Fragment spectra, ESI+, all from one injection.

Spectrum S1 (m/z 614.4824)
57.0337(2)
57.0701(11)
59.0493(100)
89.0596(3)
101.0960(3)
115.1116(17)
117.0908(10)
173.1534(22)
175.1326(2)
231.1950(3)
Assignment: Likely formula C31H64O10 ([M+NH4]+, ion C31H68NO10+). Likely class: Organooxygen compounds. Estimated probability 0.95. tR 7.2 min.
Peak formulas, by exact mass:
- 57.0701 C4H9+
- 59.0493 C3H7O+
- 115.1116 C7H15O+
- 117.0908 C6H13O2+
- 173.1534 C10H21O2+
Structure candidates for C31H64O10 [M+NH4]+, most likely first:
- CCCCOCC(C)OCC(C)OCC(C)OCC(C)OCC(C)OCC(C)OCC(C)OCC(C)OCC(C)O 46%
- CCCCOC(C)COC(C)COC(C)COC(C)COC(C)COC(C)COC(C)COC(C)COC(C)CO 9%
- not listed 45%

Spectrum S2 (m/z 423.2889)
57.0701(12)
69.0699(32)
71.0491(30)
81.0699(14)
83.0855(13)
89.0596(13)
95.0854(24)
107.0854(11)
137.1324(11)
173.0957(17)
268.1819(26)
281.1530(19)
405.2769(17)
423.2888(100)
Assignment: Ion formula C28H39O3+; adduct and structure open. Estimated probability 0.99. tR 7.3 min.
Peak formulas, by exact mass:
- 57.0701 C4H9+
- 69.0699 C5H9+
- 71.0491 C4H7O+
- 81.0699 C6H9+
- 83.0855 C6H11+
- 95.0854 C7H11+
- 107.0854 C8H11+
- 137.1324 C10H17+
- 173.0957 C12H13O+
- 268.1819 C19H24O+•
- 281.1530 C19H21O2+ (C9H18O lost)
- 405.2769 C28H37O2+ (H2O lost)
- 423.2888 precursor

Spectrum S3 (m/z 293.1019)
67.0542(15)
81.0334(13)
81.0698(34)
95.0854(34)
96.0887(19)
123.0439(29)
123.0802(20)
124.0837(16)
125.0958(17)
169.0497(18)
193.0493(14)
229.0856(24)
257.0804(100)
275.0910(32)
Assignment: Likely formula C15H16O6 ([M+H]+, ion C15H17O6+). Estimated probability 0.94. tR 7.2 min.
Peak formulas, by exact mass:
- 67.0542 C5H7+
- 81.0334 C5H5O+
- 81.0698 C6H9+
- 95.0854 C7H11+ (C8H6O6 lost)
- 123.0439 C7H7O2+ (C8H10O4 lost)
- 123.0802 C8H11O+ (C7H6O5 lost)
- 125.0958 C8H13O+ (C7H4O5 lost)
- 169.0497 C8H9O4+ (C7H8O2 lost)
- 193.0493 C10H9O4+ (C5H8O2 lost)
- 229.0856 C14H13O3+ (CH2O2 + H2O lost)
- 257.0804 C15H13O4+ (2 H2O lost)
- 275.0910 C15H15O5+ (H2O lost)

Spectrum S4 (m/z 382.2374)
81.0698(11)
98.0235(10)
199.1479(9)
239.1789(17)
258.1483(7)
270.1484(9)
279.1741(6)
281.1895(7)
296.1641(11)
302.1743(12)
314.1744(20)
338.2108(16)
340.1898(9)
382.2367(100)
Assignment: Ion formula C24H32NO3+; adduct and structure open. Estimated probability 1.00. tR 7.3 min.
Peak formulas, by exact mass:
- 81.0698 C6H9+
- 98.0235 C4H4NO2+
- 199.1479 C15H19+ (C9H13NO3 lost)
- 239.1789 C18H23+ (C6H9NO3 lost)
- 258.1483 C16H20NO2+ (C8H12O lost)
- 270.1484 C17H20NO2+ (C7H12O lost)
- 279.1741 C20H23O+ (C4H9NO2 lost)
- 281.1895 C20H25O+ (C4H7NO2 lost)
- 296.1641 C19H22NO2+ (C5H10O lost)
- 302.1743 C18H24NO3+ (C6H8 lost)
- 314.1744 C19H24NO3+ (C5H8 lost)
- 338.2108 C22H28NO2+ (C2H4O lost)
- 340.1898 C21H26NO3+ (C3H6 lost)
- 382.2367 precursor
Structure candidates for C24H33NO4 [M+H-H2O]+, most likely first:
- Altersetin, CC=CC=CC1C=CC2CC(C)CCC2C1(C)C(O)=C1C(=O)NC(C(C)O)C1=O 30%
- not listed 70%

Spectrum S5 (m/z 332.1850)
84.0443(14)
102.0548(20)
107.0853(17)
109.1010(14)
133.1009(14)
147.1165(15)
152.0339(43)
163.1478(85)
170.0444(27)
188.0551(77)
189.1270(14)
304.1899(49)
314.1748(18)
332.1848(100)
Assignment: Ion formula C19H26NO4+; adduct and structure open. Estimated probability 1.00. tR 7.3 min.
Peak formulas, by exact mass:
- 84.0443 C4H6NO+
- 102.0548 C4H8NO2+
- 107.0853 C8H11+
- 109.1010 C8H13+
- 133.1009 C10H13+ (C9H13NO4 lost)
- 147.1165 C11H15+ (C8H11NO4 lost)
- 152.0339 C7H6NO3+ (C12H20O lost)
- 163.1478 C12H19+ (C7H7NO4 lost)
- 170.0444 C7H8NO4+ (C12H18 lost)
- 189.1270 C13H17O+ (C6H9NO3 lost)
- 304.1899 C18H26NO3+ (CO lost)
- 314.1748 C19H24NO3+ (H2O lost)
- 332.1848 precursor

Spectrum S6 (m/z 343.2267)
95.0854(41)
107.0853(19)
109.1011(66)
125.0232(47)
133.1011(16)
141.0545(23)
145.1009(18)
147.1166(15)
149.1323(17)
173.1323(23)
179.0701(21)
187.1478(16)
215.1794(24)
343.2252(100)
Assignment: Ion formula C22H31O3+; adduct and structure open. Estimated probability 1.00. tR 7.2 min.
Peak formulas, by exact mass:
- 95.0854 C7H11+
- 107.0853 C8H11+
- 109.1011 C8H13+
- 125.0232 C6H5O3+
- 133.1011 C10H13+
- 141.0545 C7H9O3+
- 145.1009 C11H13+ (C11H18O3 lost)
- 147.1166 C11H15+ (C11H16O3 lost)
- 149.1323 C11H17+ (C11H14O3 lost)
- 173.1323 C13H17+ (C9H14O3 lost)
- 179.0701 C10H11O3+ (C12H20 lost)
- 187.1478 C14H19+ (C8H12O3 lost)
- 215.1794 C16H23+ (C6H8O3 lost)
- 343.2252 precursor

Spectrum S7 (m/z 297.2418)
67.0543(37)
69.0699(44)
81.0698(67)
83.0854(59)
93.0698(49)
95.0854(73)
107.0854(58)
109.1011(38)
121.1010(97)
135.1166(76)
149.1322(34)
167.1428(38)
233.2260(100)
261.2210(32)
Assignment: Ion formula C18H33O3+; adduct and structure open. Estimated probability 1.00. tR 7.2 min.
Peak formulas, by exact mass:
- 67.0543 C5H7+
- 69.0699 C5H9+
- 81.0698 C6H9+
- 83.0854 C6H11+
- 93.0698 C7H9+
- 95.0854 C7H11+
- 107.0854 C8H11+ (C10H22O3 lost)
- 109.1011 C8H13+ (C10H20O3 lost)
- 121.1010 C9H13+ (C9H20O3 lost)
- 135.1166 C10H15+ (C8H18O3 lost)
- 149.1322 C11H17+ (C7H16O3 lost)
- 167.1428 C11H19O+ (C7H14O2 lost)
- 233.2260 C17H29+ (CH2O2 + H2O lost)
- 261.2210 C18H29O+ (2 H2O lost)

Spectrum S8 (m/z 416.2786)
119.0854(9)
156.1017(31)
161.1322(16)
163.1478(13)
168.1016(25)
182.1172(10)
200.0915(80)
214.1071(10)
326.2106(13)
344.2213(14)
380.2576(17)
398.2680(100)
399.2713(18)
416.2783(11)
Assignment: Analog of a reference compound (CCC(C)c1c(O)c(C(=O)C2C3C(C)CC(C)CC3C=CC2C2(C)OC2C)c(O)n1C); mass difference -14.0157, -CH2. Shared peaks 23, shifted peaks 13. Likely C25H37NO4, observed as [M+H]+. Likely change: one CH2 fewer (demethylated form or lower homolog). The formula is firmer than the structure. tR 7.2 min.
Peak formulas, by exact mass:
- 119.0854 C9H11+
- 156.1017 C8H14NO2+
- 161.1322 C12H17+
- 163.1478 C12H19+
- 168.1016 C9H14NO2+
- 182.1172 C10H16NO2+
- 200.0915 C9H14NO4+
- 214.1071 C10H16NO4+
- 326.2106 C21H28NO2+ (C4H10O2 lost)
- 344.2213 C21H30NO3+ (C4H8O lost)
- 380.2576 C25H34NO2+ (2 H2O lost)
- 398.2680 C25H36NO3+ (H2O lost)
- 416.2783 precursor

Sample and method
Organism: Alternaria
Mass spectrometer: Q Exactive
Material: fungal culture extract
Method: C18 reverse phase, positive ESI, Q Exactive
Extract: ethyl acetate
Time: 3 weeks
Study: Chemical and Genetic Fungal Diversity
Tags: LCMS, ALTERNARIA
